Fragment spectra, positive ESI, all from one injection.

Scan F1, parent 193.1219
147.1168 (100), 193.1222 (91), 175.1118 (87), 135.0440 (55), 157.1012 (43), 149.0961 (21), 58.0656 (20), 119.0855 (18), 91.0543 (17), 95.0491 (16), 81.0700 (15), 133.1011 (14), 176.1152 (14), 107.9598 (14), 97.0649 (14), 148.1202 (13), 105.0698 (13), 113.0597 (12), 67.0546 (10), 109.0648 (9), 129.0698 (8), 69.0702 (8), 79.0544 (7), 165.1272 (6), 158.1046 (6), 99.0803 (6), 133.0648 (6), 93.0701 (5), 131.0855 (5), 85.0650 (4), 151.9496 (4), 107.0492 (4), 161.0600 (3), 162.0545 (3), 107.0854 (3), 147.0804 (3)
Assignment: Main product ions: 175.1118 C12H15O+, 157.1012 C12H13+, 149.0961 C10H13O+, 147.1168 C11H15+, 135.0440 C8H7O2+, 119.0855 C9H11+. Ion formula C12H17O2+; adduct and structure open. (p = 1.00). RT 220 s.

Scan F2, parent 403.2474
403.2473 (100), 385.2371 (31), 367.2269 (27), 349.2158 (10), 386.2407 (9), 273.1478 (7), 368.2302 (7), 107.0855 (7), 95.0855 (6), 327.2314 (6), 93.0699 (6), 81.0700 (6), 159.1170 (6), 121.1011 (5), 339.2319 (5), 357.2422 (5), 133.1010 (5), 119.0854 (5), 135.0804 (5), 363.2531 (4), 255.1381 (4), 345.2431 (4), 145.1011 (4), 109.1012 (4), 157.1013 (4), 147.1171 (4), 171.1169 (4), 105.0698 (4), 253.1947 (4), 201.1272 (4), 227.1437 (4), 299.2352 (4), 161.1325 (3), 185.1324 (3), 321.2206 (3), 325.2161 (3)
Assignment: Main product ions: 385.2371 C24H33O4+, 367.2269 C24H31O3+, 349.2158 C24H29O2+. Ion formula C24H35O5+; adduct and structure open. (p = 0.99). RT 212 s.
Possible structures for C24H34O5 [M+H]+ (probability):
CC(CCC(=O)O)C1CCC2C3CC(=O)C4CC(=O)CCC4(C)C3CC(=O)C12C (7%)
Gamabufotalin, CC12CCC(O)CC1CCC1C2C(O)CC2(C)C(c3ccc(=O)oc3)CCC12O (6%)
macrolactin F, CC1CCCC=CCCC(=O)CC(O)CC=CC=CC(O)CC=CC=CC(=O)O1 (5%)
1,3,7-Trioxo-5beta-cholan-24-oic Acid, CC(CCC(=O)O)C1CCC2C3C(=O)CC4CC(=O)CC(=O)C4(C)C3CCC12C (3%)
other (79%)

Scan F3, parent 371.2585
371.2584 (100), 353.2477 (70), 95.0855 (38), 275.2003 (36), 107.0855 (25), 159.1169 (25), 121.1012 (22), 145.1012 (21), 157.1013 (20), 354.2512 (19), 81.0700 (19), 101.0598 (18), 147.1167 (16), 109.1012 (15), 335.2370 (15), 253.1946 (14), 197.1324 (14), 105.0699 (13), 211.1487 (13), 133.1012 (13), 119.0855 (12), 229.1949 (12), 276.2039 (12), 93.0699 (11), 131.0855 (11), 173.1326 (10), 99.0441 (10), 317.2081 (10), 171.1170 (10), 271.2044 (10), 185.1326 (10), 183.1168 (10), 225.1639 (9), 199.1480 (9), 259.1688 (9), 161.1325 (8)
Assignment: Peaks explained: 353.2477 C24H33O2+, 159.1169 C12H15+, 107.0855 C8H11+, 95.0855 C7H11+. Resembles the [M+H-2H2O]+ spectrum of 3a,4b,7a-trihydroxy-5b-cholanoic acid (CC(CCC(=O)O)C1CCC2C3C(O)CC4C(O)C(O)CCC4(C)C3CCC12C, m/z 373.2737); the precursor differs by -H2. That gives C24H35O3+. The link is tentative. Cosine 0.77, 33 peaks. RT 217 s.

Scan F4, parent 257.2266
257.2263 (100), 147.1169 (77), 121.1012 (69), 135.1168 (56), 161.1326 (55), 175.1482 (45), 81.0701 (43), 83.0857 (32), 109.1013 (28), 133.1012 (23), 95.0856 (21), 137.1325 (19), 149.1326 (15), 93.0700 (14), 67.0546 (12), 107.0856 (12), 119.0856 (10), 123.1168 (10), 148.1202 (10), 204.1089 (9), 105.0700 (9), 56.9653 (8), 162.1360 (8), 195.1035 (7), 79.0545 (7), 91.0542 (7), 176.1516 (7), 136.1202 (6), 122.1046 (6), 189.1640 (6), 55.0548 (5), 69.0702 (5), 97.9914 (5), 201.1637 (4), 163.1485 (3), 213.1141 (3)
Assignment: Assigned ions: 175.1482 C13H19+, 161.1326 C12H17+, 147.1169 C11H15+, 135.1168 C10H15+, 83.0857 C6H11+, 81.0701 C6H9+. Ion formula C19H29+; adduct and structure open. (p = 1.00). RT 223 s.
Possible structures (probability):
Androstane-3,17-diol, CC12CCC3C(CCC4CC(O)CCC43C)C1CCC2O as [M+H-2H2O]+ (15%)
CC12CCCC1C1CC=C3CC(O)CCC3(C)C1CC2 as [M+H-H2O]+ (9%)
CC12CCCC=C1CCC1C2CCC2(C)C(O)CCC12 as [M+H-H2O]+ (9%)
other (67%)

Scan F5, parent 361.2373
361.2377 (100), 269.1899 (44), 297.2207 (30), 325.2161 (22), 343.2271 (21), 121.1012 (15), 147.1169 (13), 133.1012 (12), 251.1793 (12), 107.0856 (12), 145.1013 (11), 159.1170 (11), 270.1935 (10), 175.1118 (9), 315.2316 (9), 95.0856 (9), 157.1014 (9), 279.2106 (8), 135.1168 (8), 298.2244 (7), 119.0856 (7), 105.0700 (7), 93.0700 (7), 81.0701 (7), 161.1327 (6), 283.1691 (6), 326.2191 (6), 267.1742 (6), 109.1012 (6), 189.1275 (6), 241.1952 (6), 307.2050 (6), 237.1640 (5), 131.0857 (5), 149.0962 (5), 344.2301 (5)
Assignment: Ion formula C22H33O4+; adduct and structure open. (p = 1.00). RT 222 s.

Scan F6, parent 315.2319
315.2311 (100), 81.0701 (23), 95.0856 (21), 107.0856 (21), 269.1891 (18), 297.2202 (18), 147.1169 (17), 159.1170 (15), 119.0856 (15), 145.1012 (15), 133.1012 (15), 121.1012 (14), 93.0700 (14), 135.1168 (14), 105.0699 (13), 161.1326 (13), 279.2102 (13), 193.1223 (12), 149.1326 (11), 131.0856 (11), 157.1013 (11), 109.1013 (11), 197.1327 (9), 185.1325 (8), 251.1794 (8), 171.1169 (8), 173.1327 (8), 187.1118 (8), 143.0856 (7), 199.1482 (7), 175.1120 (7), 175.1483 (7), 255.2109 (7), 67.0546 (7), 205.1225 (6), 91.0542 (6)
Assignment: Fragment formulas: 269.1891 C19H25O+, 107.0856 C8H11+, 95.0856 C7H11+, 81.0701 C6H9+. Ion formula C21H31O2+; adduct and structure open. (p = 1.00). RT 222 s.

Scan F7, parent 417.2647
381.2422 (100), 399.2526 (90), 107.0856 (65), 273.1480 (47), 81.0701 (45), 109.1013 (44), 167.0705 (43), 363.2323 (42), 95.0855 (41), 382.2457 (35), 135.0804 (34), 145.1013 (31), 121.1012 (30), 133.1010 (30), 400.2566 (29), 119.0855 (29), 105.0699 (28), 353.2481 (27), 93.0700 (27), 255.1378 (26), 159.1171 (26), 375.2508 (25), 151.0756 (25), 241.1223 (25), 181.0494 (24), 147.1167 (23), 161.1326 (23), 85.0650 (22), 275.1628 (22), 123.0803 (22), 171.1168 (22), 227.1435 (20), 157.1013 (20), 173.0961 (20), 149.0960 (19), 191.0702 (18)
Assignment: Peaks explained: 399.2526 C25H35O4+, 381.2422 C25H33O3+, 107.0856 C8H11+, 81.0701 C6H9+. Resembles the [M+H-H2O]+ spectrum of Gitoxigenin (CC12CCC(O)CC1CCC1C2CCC2(C)C(C3=CC(=O)OC3)C(O)CC12O, m/z 373.2373); the precursor differs by +C2H4O. That gives C25H37O5+. The formula is firmer than the structure. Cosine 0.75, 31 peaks. RT 216 s.

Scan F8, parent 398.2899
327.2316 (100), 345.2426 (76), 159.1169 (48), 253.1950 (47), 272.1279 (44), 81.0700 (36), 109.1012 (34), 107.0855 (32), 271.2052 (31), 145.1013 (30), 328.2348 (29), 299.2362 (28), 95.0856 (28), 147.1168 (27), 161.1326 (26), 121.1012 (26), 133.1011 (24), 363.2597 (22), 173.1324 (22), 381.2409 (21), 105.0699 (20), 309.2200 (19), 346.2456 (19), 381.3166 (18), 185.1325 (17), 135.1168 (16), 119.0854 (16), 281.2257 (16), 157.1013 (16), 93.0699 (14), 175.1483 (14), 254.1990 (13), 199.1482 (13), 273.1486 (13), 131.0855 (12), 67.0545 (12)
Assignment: Likely formula C22H36O5 ([M+NH4]+, ion C22H40NO5+). Likely class: Steroids and steroid derivatives. (p = 0.96). RT 215 s.
Possible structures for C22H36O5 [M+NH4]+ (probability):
Dinorhyocholic acid, CC(C(=O)O)C1CCC2C3C(O)C(O)C4CC(O)CCC4(C)C3CCC12C (11%)
Dinoravicholic acid, CC(C(=O)O)C1C(O)CC2C3C(O)CC4CC(O)CCC4(C)C3CCC21C (7%)
CC(C(=O)O)C1CCC2C3CCC4CC(O)(O)CCC4(C)C3CC(O)C12C (4%)
other (78%)

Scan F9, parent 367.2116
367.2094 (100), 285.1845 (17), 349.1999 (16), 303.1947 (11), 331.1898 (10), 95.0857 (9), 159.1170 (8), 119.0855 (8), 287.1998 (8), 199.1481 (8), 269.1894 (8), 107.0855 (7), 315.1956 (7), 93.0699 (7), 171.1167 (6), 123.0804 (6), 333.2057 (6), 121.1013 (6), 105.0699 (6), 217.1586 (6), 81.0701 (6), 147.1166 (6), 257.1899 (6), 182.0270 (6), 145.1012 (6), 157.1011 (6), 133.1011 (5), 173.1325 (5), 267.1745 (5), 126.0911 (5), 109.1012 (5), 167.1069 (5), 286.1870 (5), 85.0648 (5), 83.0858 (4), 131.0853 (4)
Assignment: Main product ions: 349.1999 C20H29O5+, 331.1898 C20H27O4+, 303.1947 C19H27O3+, 285.1845 C19H25O2+, 159.1170 C12H15+, 95.0857 C7H11+. Ion formula C20H31O6+; adduct and structure open. (p = 0.99). RT 217 s.

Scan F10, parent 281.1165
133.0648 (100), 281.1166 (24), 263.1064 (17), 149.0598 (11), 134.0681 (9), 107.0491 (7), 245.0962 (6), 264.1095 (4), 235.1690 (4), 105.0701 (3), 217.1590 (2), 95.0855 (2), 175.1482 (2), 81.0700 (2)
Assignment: Main product ions: 263.1064 C18H15O2+, 133.0648 C9H9O+. Ion formula C18H17O3+; adduct and structure open. Likely class: Furanoid lignans. (p = 0.98). RT 219 s.

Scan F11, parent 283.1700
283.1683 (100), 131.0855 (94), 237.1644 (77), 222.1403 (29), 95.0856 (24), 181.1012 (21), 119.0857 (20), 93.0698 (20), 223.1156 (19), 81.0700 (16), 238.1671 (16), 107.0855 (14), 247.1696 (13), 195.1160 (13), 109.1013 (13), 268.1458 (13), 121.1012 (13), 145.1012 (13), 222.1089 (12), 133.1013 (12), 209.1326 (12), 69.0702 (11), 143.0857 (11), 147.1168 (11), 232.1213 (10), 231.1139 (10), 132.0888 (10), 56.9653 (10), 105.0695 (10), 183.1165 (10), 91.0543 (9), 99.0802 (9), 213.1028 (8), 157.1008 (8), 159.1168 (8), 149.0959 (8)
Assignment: Fragments: 237.1644 C18H21+, 131.0855 C10H11+, 95.0856 C7H11+. Ion formula C19H23O2+; adduct and structure open. (p = 0.99). RT 216 s.

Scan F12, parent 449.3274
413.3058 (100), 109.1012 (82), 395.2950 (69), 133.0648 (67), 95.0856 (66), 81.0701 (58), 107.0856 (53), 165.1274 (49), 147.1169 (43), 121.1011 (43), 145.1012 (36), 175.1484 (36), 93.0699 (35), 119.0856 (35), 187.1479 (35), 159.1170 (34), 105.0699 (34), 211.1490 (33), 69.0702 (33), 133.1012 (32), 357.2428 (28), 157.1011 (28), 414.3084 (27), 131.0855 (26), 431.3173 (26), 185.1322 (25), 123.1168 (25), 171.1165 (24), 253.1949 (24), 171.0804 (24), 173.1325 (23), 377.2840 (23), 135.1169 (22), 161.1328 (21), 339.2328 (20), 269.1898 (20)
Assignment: Fragments: 413.3058 C27H41O3+, 395.2950 C27H39O2+, 133.0648 C9H9O+, 109.1012 C8H13+, 95.0856 C7H11+, 81.0701 C6H9+. Ion formula C27H45O5+; adduct and structure open. (p = 1.00). RT 213 s.

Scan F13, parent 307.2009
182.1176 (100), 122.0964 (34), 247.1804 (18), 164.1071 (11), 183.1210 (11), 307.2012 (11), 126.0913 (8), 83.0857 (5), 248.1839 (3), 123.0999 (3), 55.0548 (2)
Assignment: Best ion formula, uncertain: C17H27N2O3+. (p = 0.51). RT 211 s.

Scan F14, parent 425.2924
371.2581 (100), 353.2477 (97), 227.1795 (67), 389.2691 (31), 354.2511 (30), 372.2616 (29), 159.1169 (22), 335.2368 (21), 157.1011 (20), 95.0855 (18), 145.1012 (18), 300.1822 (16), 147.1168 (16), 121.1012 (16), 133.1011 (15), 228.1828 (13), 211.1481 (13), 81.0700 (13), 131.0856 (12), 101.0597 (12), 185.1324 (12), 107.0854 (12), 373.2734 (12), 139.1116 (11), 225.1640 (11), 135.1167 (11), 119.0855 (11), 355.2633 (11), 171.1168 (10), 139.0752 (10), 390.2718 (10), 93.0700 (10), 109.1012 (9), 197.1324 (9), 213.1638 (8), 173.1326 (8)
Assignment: Peaks explained: 371.2581 C24H35O3+, 353.2477 C24H33O2+. Likely formula C24H40O6 ([M+H]+, ion C24H41O6+). (p = 0.95). RT 215 s.
Possible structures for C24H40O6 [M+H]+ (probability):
CC(CCC(=O)O)C1CCC2C3C(O)C(O)C4CC(O)CCC4(C)C3CC(O)C12C (17%)
CC(CCC(=O)O)C1(O)CCC2C3C(O)CC4CC(O)CCC4(C)C3CC(O)C21C (12%)
CC(CCC(=O)O)C1C(O)CC2C3C(O)CC4CC(O)CCC4(C)C3CC(O)C21C (8%)
1beta-Hydroxycholic acid, CC(CCC(=O)O)C1CCC2C3C(O)CC4CC(O)CC(O)C4(C)C3CC(O)C12C (8%)
other (55%)

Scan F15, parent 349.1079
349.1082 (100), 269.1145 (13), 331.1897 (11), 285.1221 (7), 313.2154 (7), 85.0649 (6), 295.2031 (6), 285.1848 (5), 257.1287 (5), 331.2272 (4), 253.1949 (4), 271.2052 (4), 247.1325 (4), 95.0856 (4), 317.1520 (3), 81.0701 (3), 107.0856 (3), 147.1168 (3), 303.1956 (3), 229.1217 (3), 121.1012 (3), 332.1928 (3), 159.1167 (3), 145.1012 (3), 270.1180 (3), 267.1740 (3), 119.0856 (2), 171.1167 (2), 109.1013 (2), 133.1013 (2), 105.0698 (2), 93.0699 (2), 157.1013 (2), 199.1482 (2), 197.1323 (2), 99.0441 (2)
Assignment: Fragment formulas: 269.1145 C15H18NaO3+, 85.0649 C5H9O+. Likely formula C16H22O5S ([M+Na]+, ion C16H22NaO5S+). (p = 0.93). RT 213 s.

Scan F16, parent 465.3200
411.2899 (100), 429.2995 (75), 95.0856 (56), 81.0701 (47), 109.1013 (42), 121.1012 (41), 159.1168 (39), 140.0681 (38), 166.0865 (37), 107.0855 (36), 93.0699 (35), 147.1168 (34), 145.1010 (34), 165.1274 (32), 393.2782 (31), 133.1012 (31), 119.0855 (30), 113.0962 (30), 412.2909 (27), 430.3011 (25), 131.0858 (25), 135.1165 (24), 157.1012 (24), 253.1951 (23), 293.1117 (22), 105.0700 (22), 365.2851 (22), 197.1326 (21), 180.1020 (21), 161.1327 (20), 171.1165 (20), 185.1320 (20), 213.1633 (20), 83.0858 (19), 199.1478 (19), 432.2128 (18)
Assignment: Main product ions: 429.2995 C27H41O4+, 411.2899 C27H39O3+, 95.0856 C7H11+, 81.0701 C6H9+. Likely formula C27H44O6 ([M+H]+, ion C27H45O6+). (p = 0.70). RT 209 s.
Possible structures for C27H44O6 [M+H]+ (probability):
Ecdysone, CC(C(O)CCC(C)(C)O)C1CCC2(O)C3=CC(=O)C4CC(O)C(O)CC4(C)C3CCC12C (11%)
2-Deoxy-20-hydroxyecdysone, CC(C)(O)CCC(O)C(C)(O)C1CCC2(O)C3=CC(=O)C4CC(O)CCC4(C)C3CCC12C (4%)
other (85%)

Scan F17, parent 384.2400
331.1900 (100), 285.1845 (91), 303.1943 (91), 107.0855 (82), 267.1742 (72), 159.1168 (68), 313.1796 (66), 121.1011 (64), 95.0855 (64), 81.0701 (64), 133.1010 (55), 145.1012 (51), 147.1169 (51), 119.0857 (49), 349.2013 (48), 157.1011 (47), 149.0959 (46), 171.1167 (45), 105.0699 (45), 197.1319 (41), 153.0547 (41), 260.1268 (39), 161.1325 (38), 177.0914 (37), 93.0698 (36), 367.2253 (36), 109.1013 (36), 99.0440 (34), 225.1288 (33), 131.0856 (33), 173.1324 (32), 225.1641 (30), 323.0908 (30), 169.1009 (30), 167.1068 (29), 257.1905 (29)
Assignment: Likely formula C20H30O6 ([M+NH4]+, ion C20H34NO6+). (p = 0.92). RT 210 s.

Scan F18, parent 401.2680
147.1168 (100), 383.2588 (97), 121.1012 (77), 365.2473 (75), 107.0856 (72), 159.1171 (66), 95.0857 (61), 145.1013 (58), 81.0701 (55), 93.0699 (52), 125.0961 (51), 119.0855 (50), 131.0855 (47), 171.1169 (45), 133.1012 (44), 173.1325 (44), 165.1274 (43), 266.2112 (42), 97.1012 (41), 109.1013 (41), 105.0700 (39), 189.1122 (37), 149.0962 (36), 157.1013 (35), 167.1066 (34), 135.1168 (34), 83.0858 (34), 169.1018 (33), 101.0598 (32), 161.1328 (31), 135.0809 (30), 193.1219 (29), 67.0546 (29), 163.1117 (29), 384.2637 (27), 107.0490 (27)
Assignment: Main product ions: 383.2588 C25H35O3+, 147.1168 C11H15+. Likely formula C25H36O4 ([M+H]+, ion C25H37O4+). (p = 0.75). RT 219 s.

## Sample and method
Organism: Rattus norvegicus
Mass spectrometer: Q Exactive
Material: feces
Project: ONR RatStudy
